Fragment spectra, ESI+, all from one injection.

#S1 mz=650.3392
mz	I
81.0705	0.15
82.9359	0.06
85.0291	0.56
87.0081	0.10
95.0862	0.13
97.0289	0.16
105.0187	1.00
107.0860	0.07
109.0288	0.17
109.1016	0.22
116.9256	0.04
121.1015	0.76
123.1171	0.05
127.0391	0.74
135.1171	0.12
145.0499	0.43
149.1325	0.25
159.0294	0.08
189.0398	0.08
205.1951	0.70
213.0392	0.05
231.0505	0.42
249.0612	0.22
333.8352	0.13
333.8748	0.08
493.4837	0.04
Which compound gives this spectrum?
C30H52NO14+; most likely C30H48O14 as [M+NH4]+. No structure assigned. Estimated probability 0.92. It comes off at 387 s.
Assigned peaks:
  249.0612 C9H13O8+
  231.0505 C9H11O7+
  213.0392 C9H9O6+
  205.1951 C15H25+
  189.0398 C7H9O6+
  159.0294 C6H7O5+
  149.1325 C11H17+
  145.0499 C6H9O4+
  135.1171 C10H15+
  127.0391 C6H7O3+
  123.1171 C9H15+
  121.1015 C9H13+
  109.1016 C8H13+
  109.0288 C6H5O2+
  107.0860 C8H11+
  105.0187 C3H5O4+
  97.0289 C5H5O2+
  95.0862 C7H11+
  87.0081 C3H3O3+
  85.0291 C4H5O2+
  81.0705 C6H9+

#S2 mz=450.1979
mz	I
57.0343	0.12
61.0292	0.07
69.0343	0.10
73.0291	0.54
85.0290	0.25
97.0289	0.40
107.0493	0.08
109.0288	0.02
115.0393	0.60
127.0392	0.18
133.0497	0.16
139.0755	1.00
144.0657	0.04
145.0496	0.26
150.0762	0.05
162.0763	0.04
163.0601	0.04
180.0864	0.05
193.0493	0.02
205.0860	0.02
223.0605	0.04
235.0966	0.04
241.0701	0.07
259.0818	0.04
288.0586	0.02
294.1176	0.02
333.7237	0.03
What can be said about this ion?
Level 3: related to the [M+NH4]+ ion of Gaultherin, COC(=O)c1ccccc1OC1OC(COC2OCC(O)C(O)C2O)C(O)C(O)C1O, with +H2 -O (-13.9793 Da). Ion C19H32NO11+, neutral C19H28O11. Likely change: a carbonyl reduced to CH2. The scaffold is a hypothesis. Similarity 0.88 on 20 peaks. It comes off at 252 s.
Assigned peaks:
  259.0818 C11H15O7+ (C8H17NO4 lost)
  241.0701 C11H13O6+
  223.0605 C11H11O5+
  193.0493 C10H9O4+
  163.0601 C6H11O5+
  145.0496 C6H9O4+
  139.0755 C8H11O2+
  133.0497 C5H9O4+
  127.0392 C6H7O3+
  115.0393 C5H7O3+
  109.0288 C6H5O2+
  107.0493 C7H7O+
  97.0289 C5H5O2+
  85.0290 C4H5O2+
  73.0291 C3H5O2+
  69.0343 C4H5O+
  61.0292 C2H5O2+
  57.0343 C3H5O+

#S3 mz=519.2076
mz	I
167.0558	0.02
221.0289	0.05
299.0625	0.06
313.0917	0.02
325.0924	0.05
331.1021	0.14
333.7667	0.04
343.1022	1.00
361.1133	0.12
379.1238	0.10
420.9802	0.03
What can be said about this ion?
Formula C23H34O13 ([M+H]+), rings plus double bonds: 7. No structure assigned. It comes off at 141 s.
Assigned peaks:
  379.1238 C15H23O11+ (C8H12O2 lost)
  361.1133 C15H21O10+ (C8H14O3 lost)
  343.1022 C15H19O9+ (C8H16O4 lost)
  331.1021 C14H19O9+ (C9H16O4 lost)
  325.0924 C15H17O8+ (C8H18O5 lost)
  299.0625 C9H15O11+
  221.0289 C7H9O8+

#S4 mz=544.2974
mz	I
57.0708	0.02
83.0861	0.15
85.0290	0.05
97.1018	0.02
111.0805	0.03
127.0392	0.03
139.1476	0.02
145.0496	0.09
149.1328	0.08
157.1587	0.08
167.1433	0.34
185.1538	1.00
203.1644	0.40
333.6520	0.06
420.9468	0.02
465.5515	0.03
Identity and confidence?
C23H46NO13+; most likely C23H42O13 as [M+NH4]+. No structure assigned. Estimated probability 0.99. It comes off at 271 s.
Assigned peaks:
  203.1644 C11H23O3+
  185.1538 C11H21O2+
  167.1433 C11H19O+
  157.1587 C10H21O+
  149.1328 C11H17+
  145.0496 C6H9O4+
  85.0290 C4H5O2+
  83.0861 C6H11+

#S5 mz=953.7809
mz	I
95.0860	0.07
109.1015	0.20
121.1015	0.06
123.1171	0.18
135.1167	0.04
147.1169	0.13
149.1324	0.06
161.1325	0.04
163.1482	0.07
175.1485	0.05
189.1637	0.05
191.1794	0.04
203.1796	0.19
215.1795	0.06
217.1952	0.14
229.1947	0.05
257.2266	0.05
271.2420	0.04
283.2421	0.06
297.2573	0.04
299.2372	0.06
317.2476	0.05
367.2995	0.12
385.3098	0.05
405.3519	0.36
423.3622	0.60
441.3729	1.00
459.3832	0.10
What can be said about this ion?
Ion formula C60H105O8+; adduct and structure open. Estimated probability 0.91. It comes off at 477 s.
Assigned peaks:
  459.3832 C30H51O3+
  441.3729 C30H49O2+
  423.3622 C30H47O+
  405.3519 C30H45+
  385.3098 C26H41O2+
  367.2995 C26H39O+
  317.2476 C21H33O2+
  299.2372 C21H31O+
  283.2421 C21H31+
  271.2420 C20H31+
  257.2266 C19H29+
  229.1947 C17H25+
  217.1952 C16H25+
  215.1795 C16H23+
  203.1796 C15H23+
  189.1637 C14H21+
  175.1485 C13H19+
  163.1482 C12H19+
  149.1324 C11H17+
  147.1169 C11H15+
  135.1167 C10H15+
  123.1171 C9H15+
  121.1015 C9H13+
  109.1015 C8H13+
  95.0860 C7H11+
Chance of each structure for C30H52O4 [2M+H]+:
  18% Protopanaxatriol, CC(C)=CCCC(C)(O)C1CCC2(C)C1C(O)CC1C3(C)CCC(O)C(C)(C)C3C(O)CC12C
  3% CC(C)=CCCC(C)(O)C1CCC2(C)C1CC(O)C1C3(C)C(O)CC(O)C(C)(C)C3CCC12C
  79% not listed

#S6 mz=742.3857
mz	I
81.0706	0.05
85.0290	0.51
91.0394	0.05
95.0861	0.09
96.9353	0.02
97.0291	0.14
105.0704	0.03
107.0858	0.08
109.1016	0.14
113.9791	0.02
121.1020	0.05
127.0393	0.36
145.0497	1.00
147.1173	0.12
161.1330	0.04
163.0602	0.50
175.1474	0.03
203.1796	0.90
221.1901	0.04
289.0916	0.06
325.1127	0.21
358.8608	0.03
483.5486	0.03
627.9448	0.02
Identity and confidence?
C33H60NO17+; most likely C33H56O17 as [M+NH4]+. No structure assigned. Estimated probability 0.96. It comes off at 305 s.
Assigned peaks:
  325.1127 C12H21O10+
  289.0916 C12H17O8+
  221.1901 C15H25O+
  203.1796 C15H23+
  163.0602 C6H11O5+
  147.1173 C11H15+
  145.0497 C6H9O4+
  127.0393 C6H7O3+
  121.1020 C9H13+
  109.1016 C8H13+
  107.0858 C8H11+
  97.0291 C5H5O2+
  95.0861 C7H11+
  91.0394 C3H7O3+
  85.0290 C4H5O2+
  81.0706 C6H9+

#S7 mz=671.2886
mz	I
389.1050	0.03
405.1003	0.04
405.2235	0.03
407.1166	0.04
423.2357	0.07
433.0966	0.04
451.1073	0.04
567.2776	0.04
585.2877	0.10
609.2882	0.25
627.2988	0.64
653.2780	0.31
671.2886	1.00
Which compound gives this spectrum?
C30H48NaO15+; most likely C30H48O15 as [M+Na]+. No structure assigned. Estimated probability 0.93. It comes off at 343 s.
Assigned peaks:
  671.2886 C30H48NaO15+ precursor
  653.2780 C30H46NaO14+ (H2O lost)
  627.2988 C29H48NaO13+ (CO2 lost)
  609.2882 C29H46NaO12+ (CH2O3 lost)
  585.2877 C27H46NaO12+ (C3H2O3 lost)
  423.2357 C21H36NaO7+
  407.1166 C14H24NaO12+
  405.2235 C21H34NaO6+
  405.1003 C14H22NaO12+
  389.1050 C14H22NaO11+

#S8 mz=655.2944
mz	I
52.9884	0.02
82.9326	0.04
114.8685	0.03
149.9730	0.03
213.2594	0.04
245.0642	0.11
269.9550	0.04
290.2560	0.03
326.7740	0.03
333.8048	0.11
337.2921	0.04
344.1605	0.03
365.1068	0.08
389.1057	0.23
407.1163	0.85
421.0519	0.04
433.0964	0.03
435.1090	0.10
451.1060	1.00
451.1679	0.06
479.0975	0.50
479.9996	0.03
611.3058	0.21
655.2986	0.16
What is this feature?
C30H48NaO14+; most likely C30H48O14 as [M+Na]+. No structure assigned. Estimated probability 0.92. It comes off at 387 s.
Assigned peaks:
  655.2986 C30H48NaO14+ precursor
  611.3058 C29H48NaO12+ (CO2 lost)
  451.1060 C15H24NaO14+
  435.1090 C15H24NaO13+
  407.1163 C14H24NaO12+
  389.1057 C14H22NaO11+
  245.0642 C8H14NaO7+

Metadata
Organism or sample type: Harpagophytum procumbens
Instrument: Orbitrap Fusion
Material: flower
Setting: botanical garden, adult live plants
Project: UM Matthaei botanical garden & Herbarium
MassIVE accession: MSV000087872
